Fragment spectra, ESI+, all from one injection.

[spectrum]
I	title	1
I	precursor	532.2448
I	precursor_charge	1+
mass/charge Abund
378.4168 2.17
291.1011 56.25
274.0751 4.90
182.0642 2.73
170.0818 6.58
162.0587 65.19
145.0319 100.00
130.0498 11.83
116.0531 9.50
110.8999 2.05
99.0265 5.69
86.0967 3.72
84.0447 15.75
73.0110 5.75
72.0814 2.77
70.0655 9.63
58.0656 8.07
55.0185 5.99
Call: Ion formula C22H38N5O8S+; adduct and structure open. This ion alone may not settle the call. Retention time: 170 s.
Peak formulas, by exact mass: m/z 55.0185 C3H3O+ | m/z 58.0656 C3H8N+ | m/z 70.0655 C4H8N+ | m/z 73.0110 C3H5S+ | m/z 84.0447 C4H6NO+ | m/z 99.0265 C5H7S+ | m/z 116.0531 C5H10NS+ | m/z 130.0498 C5H8NO3+ | m/z 145.0319 C6H9O2S+ | m/z 162.0587 C6H12NO2S+ | m/z 170.0818 C8H12NO3+

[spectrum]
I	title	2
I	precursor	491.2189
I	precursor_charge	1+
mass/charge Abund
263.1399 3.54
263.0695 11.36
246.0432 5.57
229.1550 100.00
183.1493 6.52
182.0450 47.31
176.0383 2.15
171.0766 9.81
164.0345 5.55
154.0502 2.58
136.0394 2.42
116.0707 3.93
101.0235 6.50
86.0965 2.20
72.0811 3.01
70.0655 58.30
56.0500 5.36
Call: Ion formula C20H35N4O8S+; adduct and structure open. Likely class: Polypeptides. Retention time: 169 s.
Peak formulas, by exact mass: m/z 56.0500 C3H6N+ | m/z 70.0655 C4H8N+ | m/z 101.0235 C4H5O3+ | m/z 164.0345 C8H6NO3+ | m/z 171.0766 C7H11N2O3+ | m/z 182.0450 C8H8NO4+ | m/z 183.1493 C10H19N2O+ | m/z 229.1550 C11H21N2O3+ | m/z 246.0432 C9H12NO5S+ | m/z 263.0695 C9H15N2O5S+

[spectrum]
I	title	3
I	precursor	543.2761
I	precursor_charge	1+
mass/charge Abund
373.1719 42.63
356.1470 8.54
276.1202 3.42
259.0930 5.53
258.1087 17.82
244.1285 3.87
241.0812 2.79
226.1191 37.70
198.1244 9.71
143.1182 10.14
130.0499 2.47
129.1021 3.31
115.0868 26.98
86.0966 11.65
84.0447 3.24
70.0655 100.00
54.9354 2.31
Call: C23H39N6O9+; most likely C23H38N6O9 as [M+H]+. No structure assigned. Retention time: 171 s.
Peak formulas, by exact mass: m/z 70.0655 C4H8N+ | m/z 86.0966 C5H12N+ | m/z 115.0868 C5H11N2O+ | m/z 143.1182 C7H15N2O+ | m/z 198.1244 C9H16N3O2+ | m/z 226.1191 C10H16N3O3+ | m/z 258.1087 C10H16N3O5+ | m/z 259.0930 C10H15N2O6+ | m/z 373.1719 C15H25N4O7+
Candidates for C23H38N6O9 [M+H]+, with the chance of each: CCC(C)C(NC(=O)CN)C(=O)N1CCCC1C(=O)NC(CCC(N)=O)C(=O)NC(CCC(=O)O)C(=O)O (in silico) (0.10) | CC(C)CC(NC(=O)CN)C(=O)N1CCCC1C(=O)NC(CCC(N)=O)C(=O)NC(CCC(=O)O)C(=O)O (in silico) (0.07) | something else (0.83)

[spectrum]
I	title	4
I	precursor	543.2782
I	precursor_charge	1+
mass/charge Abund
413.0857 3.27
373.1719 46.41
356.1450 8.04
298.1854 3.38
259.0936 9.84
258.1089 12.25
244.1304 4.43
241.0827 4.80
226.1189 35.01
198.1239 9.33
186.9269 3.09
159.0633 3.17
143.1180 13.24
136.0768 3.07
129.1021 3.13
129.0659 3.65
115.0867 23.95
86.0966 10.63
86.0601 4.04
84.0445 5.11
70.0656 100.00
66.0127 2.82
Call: C23H39N6O9+; most likely C23H38N6O9 as [M+H]+. No structure assigned. Retention time: 168 s.
Peak formulas, by exact mass: m/z 70.0656 C4H8N+ | m/z 84.0445 C4H6NO+ | m/z 86.0601 C4H8NO+ | m/z 86.0966 C5H12N+ | m/z 115.0867 C5H11N2O+ | m/z 143.1180 C7H15N2O+ | m/z 198.1239 C9H16N3O2+ | m/z 226.1189 C10H16N3O3+ | m/z 244.1304 C10H18N3O4+ | m/z 258.1089 C10H16N3O5+ | m/z 356.1450 C15H22N3O7+ | m/z 373.1719 C15H25N4O7+
Candidates for C23H38N6O9 [M+H]+, with the chance of each: CCC(C)C(NC(=O)CN)C(=O)N1CCCC1C(=O)NC(CCC(N)=O)C(=O)NC(CCC(=O)O)C(=O)O (in silico) (0.10) | CC(C)CC(NC(=O)CN)C(=O)N1CCCC1C(=O)NC(CCC(N)=O)C(=O)NC(CCC(=O)O)C(=O)O (in silico) (0.07) | something else (0.83)

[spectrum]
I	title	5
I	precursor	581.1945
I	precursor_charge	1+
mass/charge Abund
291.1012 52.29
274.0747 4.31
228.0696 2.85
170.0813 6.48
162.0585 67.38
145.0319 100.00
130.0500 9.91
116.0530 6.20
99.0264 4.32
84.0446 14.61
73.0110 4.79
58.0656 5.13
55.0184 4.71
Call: Ion formula C22H37N4O10S2+; adduct and structure open. Likely class: Carboxylic acids and derivatives. Retention time: 170 s.
Peak formulas, by exact mass: m/z 55.0184 C3H3O+ | m/z 58.0656 C3H8N+ | m/z 73.0110 C3H5S+ | m/z 84.0446 C4H6NO+ | m/z 99.0264 C5H7S+ | m/z 116.0530 C5H10NS+ | m/z 130.0500 C5H8NO3+ | m/z 145.0319 C6H9O2S+ | m/z 162.0585 C6H12NO2S+ | m/z 170.0813 C8H12NO3+ | m/z 274.0747 C11H16NO5S+

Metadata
Species: Bacteroides thetaiotaomicron
Instrument: Q Exactive
Preparation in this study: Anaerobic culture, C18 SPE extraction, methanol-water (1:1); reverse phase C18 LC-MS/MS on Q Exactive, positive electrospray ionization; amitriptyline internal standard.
This injection: method: C18 reverse phase, positive mode, Q Exactive; extract: C18 SPE, methanol-water (1:1); medium: PSB; strain: VPI-5482; treatment: Onions extract; time: 72 h
Study: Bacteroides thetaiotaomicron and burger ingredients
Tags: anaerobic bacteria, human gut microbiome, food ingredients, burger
